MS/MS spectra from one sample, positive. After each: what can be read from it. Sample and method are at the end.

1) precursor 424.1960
177.0545  12.9 (C10H9O3+); 211.1478  19.7 (C16H19+); 213.0908  22.4 (C14H13O2+); 215.1064  18.5 (C14H15O2+); 225.0910  29.1 (C15H13O2+); 227.1064  13.1 (C15H15O2+); 239.1431  23.6 (C17H19O+); 267.1378  50.6 (C18H19O2+); 269.0812  16.2; 311.1274  100.0 (C19H19O4+)
-> C21H30NO8+; most likely C21H26O8 as [M+NH4]+. No structure assigned. (p = 0.98).

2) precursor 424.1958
69.0335  43.0 (C4H5O+); 143.0854  25.9 (C11H11+); 155.0852  31.2 (C12H11+); 169.1009  100.0 (C13H13+); 177.0543  32.2 (C10H9O3+); 181.1010  23.0 (C14H13+); 197.0957  43.9 (C14H13O+); 213.0907  41.1 (C14H13O2+); 215.1067  24.0 (C14H15O2+); 225.0906  31.4 (C15H13O2+)
-> C21H30NO8+; most likely C21H26O8 as [M+NH4]+. No structure assigned. (p = 0.93).

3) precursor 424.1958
177.0544  12.6 (C10H9O3+); 211.1478  19.3 (C16H19+); 213.0908  20.3 (C14H13O2+); 215.1065  17.4 (C14H15O2+); 225.0907  27.5 (C15H13O2+); 227.1064  12.4 (C15H15O2+); 239.1427  20.1 (C17H19O+); 267.1377  48.4 (C18H19O2+); 269.0808  15.5; 311.1273  100.0 (C19H19O4+)
-> C21H30NO8+; most likely C21H26O8 as [M+NH4]+. No structure assigned. (p = 0.98).

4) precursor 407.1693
211.1475  13.2 (C16H19+); 213.0906  17.1 (C14H13O2+); 215.1068  13.0 (C14H15O2+); 225.0908  23.0 (C15H13O2+); 239.1423  16.4 (C17H19O+); 267.1377  51.9 (C18H19O2+); 269.0806  9.9; 283.1323  8.9 (C18H19O3+); 311.1273  100.0 (C19H19O4+ loss of C2H8O4); 329.1373  11.7
-> C21H27O8+; most likely C21H26O8 as [M+H]+. No structure assigned. (p = 0.93).
Candidates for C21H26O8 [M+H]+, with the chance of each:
- COC1C2=C(C(=O)C3(O)OCC(C)C3(O)C2=O)C23CCCC(C)(C)C2C1OC3=O (0.33)
- something else (0.67)

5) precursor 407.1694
211.1475  14.3 (C16H19+); 213.0903  17.2 (C14H13O2+); 215.1066  11.9 (C14H15O2+); 225.0904  20.7 (C15H13O2+); 227.1062  10.6 (C15H15O2+); 239.1429  15.1 (C17H19O+); 267.1380  52.1 (C18H19O2+); 269.0807  10.4; 283.1327  10.4 (C18H19O3+); 311.1273  100.0 (C19H19O4+ loss of C2H8O4)
-> C21H27O8+; most likely C21H26O8 as [M+H]+. No structure assigned. (p = 0.94).
Candidates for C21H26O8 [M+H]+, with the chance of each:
- COC1C2=C(C(=O)C3(O)OCC(C)C3(O)C2=O)C23CCCC(C)(C)C2C1OC3=O (0.33)
- something else (0.67)

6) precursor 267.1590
69.0698  21.1 (C5H9+); 81.0696  19.3 (C6H9+); 93.0699  18.8 (C7H9+); 95.0855  20.6 (C7H11+); 121.0649  25.2 (C8H9O+); 185.1321  19.6 (C14H17+ loss of CH6O4); 197.0955  16.7 (C14H13O+ loss of CH10O3); 203.1426  22.5 (C14H19O+ loss of CH2O2 + H2O); 221.1315  17.9; 231.1376  100.0 (C15H19O2+ loss of 2 H2O)
-> Composition C15H23O4+; not identified further. (p = 0.92).

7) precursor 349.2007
67.0542  44.8 (C5H7+); 79.0545  38.4 (C6H7+); 81.0698  56.7 (C6H9+); 91.0543  46.5 (C7H7+); 93.0699  100.0 (C7H9+); 107.0851  46.4 (C8H11+); 119.0856  36.4 (C9H11+); 131.0852  51.0 (C10H11+); 135.0803  36.4 (C9H11O+); 221.1365  43.2
-> Composition C20H29O5+; not identified further. (p = 0.94).

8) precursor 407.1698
197.0962  7.3 (C14H13O+); 213.0904  7.7 (C14H13O2+); 221.1358  7.5; 225.0909  21.1 (C15H13O2+); 239.1438  21.9 (C17H19O+); 267.1383  54.4 (C18H19O2+); 269.0805  8.1; 285.1478  7.2 (C18H21O3+); 311.1278  100.0 (C19H19O4+ loss of C2H8O4); 329.1383  16.3 (C19H21O5+ loss of C2H6O3)
-> C21H27O8+; most likely C21H26O8 as [M+H]+. No structure assigned. (p = 0.93).
Candidates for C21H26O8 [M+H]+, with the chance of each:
- COC1C2=C(C(=O)C3(O)OCC(C)C3(O)C2=O)C23CCCC(C)(C)C2C1OC3=O (0.33)
- something else (0.67)
